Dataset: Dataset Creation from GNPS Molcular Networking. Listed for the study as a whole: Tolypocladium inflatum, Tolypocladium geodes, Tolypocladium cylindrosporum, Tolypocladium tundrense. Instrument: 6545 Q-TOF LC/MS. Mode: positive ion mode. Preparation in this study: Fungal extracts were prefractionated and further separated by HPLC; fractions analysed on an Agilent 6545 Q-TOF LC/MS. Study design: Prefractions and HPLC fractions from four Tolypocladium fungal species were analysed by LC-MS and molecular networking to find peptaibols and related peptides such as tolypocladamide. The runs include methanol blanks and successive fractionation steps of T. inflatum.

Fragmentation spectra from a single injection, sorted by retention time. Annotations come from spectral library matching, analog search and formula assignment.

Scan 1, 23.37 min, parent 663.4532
tall (> 20 %): 99.0409 109.1017 [C8H13+] 123.0419 151.1483 [C11H19+] 185.1348 215.1381 251.0459 [C12H12O4P+] 327.0779 328.0822 383.1402 [C22H24O4P+] 439.1947 440.2047
medium (5–20 %): 57.0333 [C3H5O+] 57.0701 [C4H9+] 121.0993 184.0948 311.2904 384.1454
Assignment: Ion formula C42H64O4P+; adduct and structure open. (p = 0.92)

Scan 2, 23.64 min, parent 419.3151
tall (> 20 %): 57.0698 [C4H9+] 69.0696 71.0859 [C5H11+] 85.1014 [C6H13+] 149.0228 [C8H5O3+]
medium (5–20 %): 150.0257 169.1003 262.1607 263.1274 276.1019 323.2092
short (≤ 5 %): 65.0387 [C5H5+] 83.0853 122.0335 149.0457 181.0973 277.0836 393.1331
Assignment: Tentative: Diisononyl phthalate (C26H42O4, [M+H]+), C(CCCCCOC(=O)c1ccccc1C(=O)OCCCCCCC(C)C)C(C)C, or a close isomer. Belongs to Benzenoids / Benzene and substituted derivatives.

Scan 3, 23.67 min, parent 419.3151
tall (> 20 %): 57.0700 [C4H9+] 65.0378 [C5H5+] 71.0857 [C5H11+] 105.0680 121.0266 149.0232 [C8H5O3+] 150.0280 199.0401 199.1362
medium (5–20 %): 79.0536 [C6H7+] 117.0677 138.1250 193.1004 [C15H13+] 226.1615 257.1147 272.1377 279.1794 405.2516
Assignment: C26H43O4+; most likely C26H42O4 as [M+H]+. No structure assigned. Likely class: Benzene and substituted derivatives. (p = 0.93).
Possible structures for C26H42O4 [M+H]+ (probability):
Diisononyl phthalate, CC(C)CCCCCCOC(=O)c1ccccc1C(=O)OCCCCCCC(C)C, p=6%
Octyl decyl phthalate, CCCCCCCCCCOC(=O)c1ccccc1C(=O)OCCCCCCCC, p=4%
other, p=90%

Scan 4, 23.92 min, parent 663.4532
tall (> 20 %): 55.0551 [C4H7+] 57.0705 [C4H9+] 94.0391 134.1032 189.0558 321.2579 [C24H33+] 327.0757 [C18H16O4P+] 383.1334 439.2017 [C26H32O4P+] 440.2075 450.1722 495.2572
medium (5–20 %): 81.0696 [C6H9+] 111.0810 [C7H11O+] 256.2003 384.1407 415.2995 [C30H39O+] 530.4528
Assignment: Ion formula C42H64O4P+; adduct and structure open. (p = 0.92).
Possible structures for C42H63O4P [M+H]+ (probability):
Tris(2,4-di-tert-butylphenyl)phosphate, CC(C)(C)c1ccc(OP(=O)(Oc2ccc(C(C)(C)C)cc2C(C)(C)C)Oc2ccc(C(C)(C)C)cc2C(C)(C)C)c(C(C)(C)C)c1, p=14%
tris[2-(2,4,4-trimethylpentan-2-yl)phenyl] phosphate, CC(C)(C)CC(C)(C)c1ccccc1OP(=O)(Oc1ccccc1C(C)(C)CC(C)(C)C)Oc1ccccc1C(C)(C)CC(C)(C)C, p=5%
other, p=81%

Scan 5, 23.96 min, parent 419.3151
tall (> 20 %): 57.0713 71.0852 [C5H11+] 72.0886 85.1008 [C6H13+] 149.0233 [C8H5O3+]
medium (5–20 %): 95.0849 113.1299 167.0327 293.1705 402.3032
short (≤ 5 %): 149.1810 150.0268 175.0534
Assignment: Putatively Diisononyl phthalate (C26H42O4, [M+H]+): CC(C)CCCCCCOC(=O)c1ccccc1C(=O)OCCCCCCC(C)C Isomers are not excluded. Belongs to Benzenoids > Benzene and substituted derivatives.

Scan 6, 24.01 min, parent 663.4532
tall (> 20 %): 57.0704 [C4H9+] 97.0650 [C6H9O+] 125.0949 [C8H13O+] 301.1094 439.1997 495.2672 [C30H40O4P+] 496.2697 551.3273 [C34H48O4P+]
medium (5–20 %): 59.0613 97.1028 107.0857 [C8H11+] 119.0834 382.3274 383.7775 477.1879 497.2834 [C30H42O4P+]
short (≤ 5 %): 321.2501
Assignment: Ion formula C42H64O4P+; adduct and structure open. (p = 0.98).
Possible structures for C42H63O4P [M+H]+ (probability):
Tris(2,4-di-tert-butylphenyl)phosphate, CC(C)(C)c1ccc(OP(=O)(Oc2ccc(C(C)(C)C)cc2C(C)(C)C)Oc2ccc(C(C)(C)C)cc2C(C)(C)C)c(C(C)(C)C)c1, p=14%
tris(2,6-ditert-butylphenyl) phosphate, CC(C)(C)c1cccc(C(C)(C)C)c1OP(=O)(Oc1c(C(C)(C)C)cccc1C(C)(C)C)Oc1c(C(C)(C)C)cccc1C(C)(C)C, p=9%
CC(C)(C)c1cc(OP(=O)(Oc2ccc(C(C)(C)C)cc2C(C)(C)C)Oc2ccc(C(C)(C)C)cc2C(C)(C)C)cc(C(C)(C)C)c1, p=6%
tris(2,3-ditert-butylphenyl) phosphate, CC(C)(C)c1cccc(OP(=O)(Oc2cccc(C(C)(C)C)c2C(C)(C)C)Oc2cccc(C(C)(C)C)c2C(C)(C)C)c1C(C)(C)C, p=4%
tris(2,5-ditert-butylphenyl) phosphate, CC(C)(C)c1ccc(C(C)(C)C)c(OP(=O)(Oc2cc(C(C)(C)C)ccc2C(C)(C)C)Oc2cc(C(C)(C)C)ccc2C(C)(C)C)c1, p=4%
other, p=63%

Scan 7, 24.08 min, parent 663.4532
tall (> 20 %): 57.0705 [C4H9+] 58.0747 71.0480 71.0859 [C5H11+] 327.0786 328.0811 383.1390 [C22H24O4P+] 439.2024 [C26H32O4P+]
medium (5–20 %): 74.0583 85.0639 [C5H9O+] 101.1150 104.0615 [C8H8+•] 159.1154 268.1909 385.1450 440.2007
short (≤ 5 %): 133.0510 327.1174
Assignment: C42H64O4P+; most likely C42H63O4P as [M+H]+. No structure assigned. Likely class: Organic phosphoric acids and derivatives. (p = 0.92).
Possible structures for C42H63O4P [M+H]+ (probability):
Tris(2,4-di-tert-butylphenyl)phosphate, CC(C)(C)c1ccc(OP(=O)(Oc2ccc(C(C)(C)C)cc2C(C)(C)C)Oc2ccc(C(C)(C)C)cc2C(C)(C)C)c(C(C)(C)C)c1, p=27%
tris[2-(2,4,4-trimethylpentan-2-yl)phenyl] phosphate, CC(C)(C)CC(C)(C)c1ccccc1OP(=O)(Oc1ccccc1C(C)(C)CC(C)(C)C)Oc1ccccc1C(C)(C)CC(C)(C)C, p=5%
tris[4-(2,4,4-trimethylpentan-2-yl)phenyl] phosphate, CC(C)(C)CC(C)(C)c1ccc(OP(=O)(Oc2ccc(C(C)(C)CC(C)(C)C)cc2)Oc2ccc(C(C)(C)CC(C)(C)C)cc2)cc1, p=3%
other, p=65%

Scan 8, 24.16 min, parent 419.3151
tall (> 20 %): 57.0703 [C4H9+] 71.0858 [C5H11+] 93.0333 [C6H5O+] 121.0275 [C7H5O2+] 149.0235 [C8H5O3+] 183.1081
medium (5–20 %): 67.0565 85.1008 [C6H13+] 129.0685 181.0867 188.1423 239.0806 271.0953 404.2277
short (≤ 5 %): 150.0266 180.0831 209.0931 312.2719
Assignment: Formula C26H42O4, ion [M+H]+. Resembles Diisononyl phthalate (CC(C)CCCCCCOC(=O)c1ccccc1C(=O)OCCCCCCC(C)C) but not peak for peak; possibly an isomer. Belongs to Benzenoids > Benzene and substituted derivatives.

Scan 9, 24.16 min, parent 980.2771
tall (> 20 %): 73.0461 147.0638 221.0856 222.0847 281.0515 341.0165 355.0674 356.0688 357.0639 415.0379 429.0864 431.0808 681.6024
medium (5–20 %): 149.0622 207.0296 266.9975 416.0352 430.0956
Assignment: Unassigned.

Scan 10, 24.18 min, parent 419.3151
tall (> 20 %): 57.0702 [C4H9+] 71.0854 [C5H11+] 85.1015 [C6H13+] 149.0238 [C8H5O3+]
medium (5–20 %): 69.0697 121.0274 [C7H5O2+] 122.0301 135.0626 150.0269 202.1163
short (≤ 5 %): 58.0721 208.1015 251.1642 377.1154 388.2983
Assignment: [M+H]+, C26H42O4, CC(C)CCCCCCOC(=O)c1ccccc1C(=O)OCCCCCCC(C)C, Diisononyl phthalate [level 2] A positional isomer or stereoisomer could give the same spectrum. Class: Benzene and substituted derivatives.

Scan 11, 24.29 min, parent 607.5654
tall (> 20 %): 55.0544 [C4H7+] 57.0702 [C4H9+] 71.0850 [C5H11+] 81.0710 95.0838 172.1241 [C13H16+•]
medium (5–20 %): 56.0570 67.0546 [C5H7+] 97.1026 105.0690 [C8H9+] 107.0853 [C8H11+] 131.0865 135.1153 162.0465 230.0922 233.1543 [C15H21O2+] 310.3130 327.0825
Assignment: Ion formula C39H75O4+; adduct and structure open. (p = 0.96)

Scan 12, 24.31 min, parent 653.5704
tall (> 20 %): 57.0702 [C4H9+] 71.0856 [C5H11+] 95.0856 [C7H11+]
medium (5–20 %): 67.0526 81.0703 [C6H9+] 85.1006 [C6H13+] 91.0557 109.1004 [C8H13+] 115.1129 147.0682 175.1492 265.1005 361.2497
short (≤ 5 %): 69.0692 [C5H9+] 82.0732 307.1815 342.3702
Assignment: Best ion formula, uncertain: C40H77O6+.

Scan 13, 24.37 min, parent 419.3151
tall (> 20 %): 57.0694 [C4H9+] 71.0846 [C5H11+] 149.0221 [C8H5O3+]
medium (5–20 %): 65.0383 [C5H5+] 67.0546 [C5H7+] 93.0325 [C6H5O+] 95.0836 121.0262 150.0313 [C8H6O3+•] 172.0728 196.0622 209.1310 [C16H17+] 236.1415 256.0285 260.1041 334.0515 348.2712 373.1446
Assignment: C26H43O4+; most likely C26H42O4 as [M+H]+. No structure assigned. Likely class: Benzene and substituted derivatives. (p = 0.86).
Possible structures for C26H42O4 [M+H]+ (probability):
Diisononyl phthalate, CC(C)CCCCCCOC(=O)c1ccccc1C(=O)OCCCCCCC(C)C, p=11%
Octyl decyl phthalate, CCCCCCCCCCOC(=O)c1ccccc1C(=O)OCCCCCCCC, p=4%
CC(C)CCCCCCCCOC(=O)c1ccccc1C(=O)OCCCCC(C)C, p=4%
CC(C)CCCCCCCOC(=O)c1ccccc1C(=O)OCCCCCC(C)C, p=3%
other, p=78%

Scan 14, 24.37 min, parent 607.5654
tall (> 20 %): 57.0692 [C4H9+] 71.0854 [C5H11+] 81.0703 [C6H9+] 85.1017 [C6H13+] 95.0862 [C7H11+] 97.1020 [C7H13+] 109.1021 249.2522
medium (5–20 %): 73.0464 83.0861 [C6H11+] 133.0991 157.0996 159.1177 261.1692 283.2614 [C18H35O2+] 328.0758 350.2337 515.2893
Assignment: Ion formula C39H75O4+; adduct and structure open. Likely class: Glycerolipids. (p = 0.99)

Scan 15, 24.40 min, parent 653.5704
tall (> 20 %): 57.0698 [C4H9+] 67.0544 [C5H7+] 71.0848 [C5H11+] 81.0701 [C6H9+] 84.0897 86.1054 95.0862 [C7H11+] 97.0990 313.2708
medium (5–20 %): 57.0334 [C3H5O+] 83.0835 85.1016 [C6H13+] 89.0583 103.0767 113.0942 341.3256 402.9853 419.2750
Assignment: Ion formula C40H77O6+; adduct and structure open. Likely class: Glycerolipids. (p = 0.95)

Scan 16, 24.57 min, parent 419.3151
tall (> 20 %): 57.0698 [C4H9+] 71.0855 [C5H11+] 85.1002 [C6H13+] 149.0233 [C8H5O3+] 151.0291
medium (5–20 %): 101.0423 109.1018 121.0991 136.1094 137.1304 150.0264 155.0888 254.0515
short (≤ 5 %): 95.0848 121.0272 320.2292 322.2111
Assignment: Neutral formula C26H42O4 ([M+H]+); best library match Diisononyl phthalate, SMILES CC(C)CCCCCCOC(=O)c1ccccc1C(=O)OCCCCCCC(C)C. Regioisomers cannot be ruled out by MS2. (Benzenoids / Benzene and substituted derivatives)

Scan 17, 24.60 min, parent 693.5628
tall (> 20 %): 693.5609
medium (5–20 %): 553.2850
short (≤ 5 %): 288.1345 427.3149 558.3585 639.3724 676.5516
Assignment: No confident match or formula.

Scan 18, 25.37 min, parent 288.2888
tall (> 20 %): 106.0853 [C4H12NO2+] 118.0631 121.1016 [C9H13+] 288.2907 [C17H38NO2+ precursor]
medium (5–20 %): 133.0303 136.1188 272.1485
Assignment: Ion formula C17H38NO2+; adduct and structure open. (p = 0.95).
Possible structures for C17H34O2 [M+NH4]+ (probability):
Methyl hexadecanoate, CCCCCCCCCCCCCCCC(=O)OC, p=30%
FA 17:0, CCCCCCCCCCCCCCCCC(=O)O, p=10%
other, p=60%

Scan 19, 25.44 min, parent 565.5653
tall (> 20 %): 281.2945 [C18H37N2+] 282.2789 [C18H36NO+] 282.2922 299.3055 [C18H39N2O+] 300.3098 327.3352 [C20H43N2O+] 565.5660 [C36H73N2O2+ precursor]
medium (5–20 %): 301.3082 309.3260 [C20H41N2+] 310.3105 [C20H40NO+] 311.3134 311.7483 328.3393 477.0043
short (≤ 5 %): 216.9207 226.9510 299.7358 447.0639
Assignment: C36H73N2O2+; most likely C36H72N2O2 as [M+H]+. No structure assigned. (p = 0.95).
Possible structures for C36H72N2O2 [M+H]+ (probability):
N-[2-(hexadecanoylamino)ethyl]octadecanamide, CCCCCCCCCCCCCCCCCC(=O)NCCNC(=O)CCCCCCCCCCCCCCC, p=50%
other, p=50%
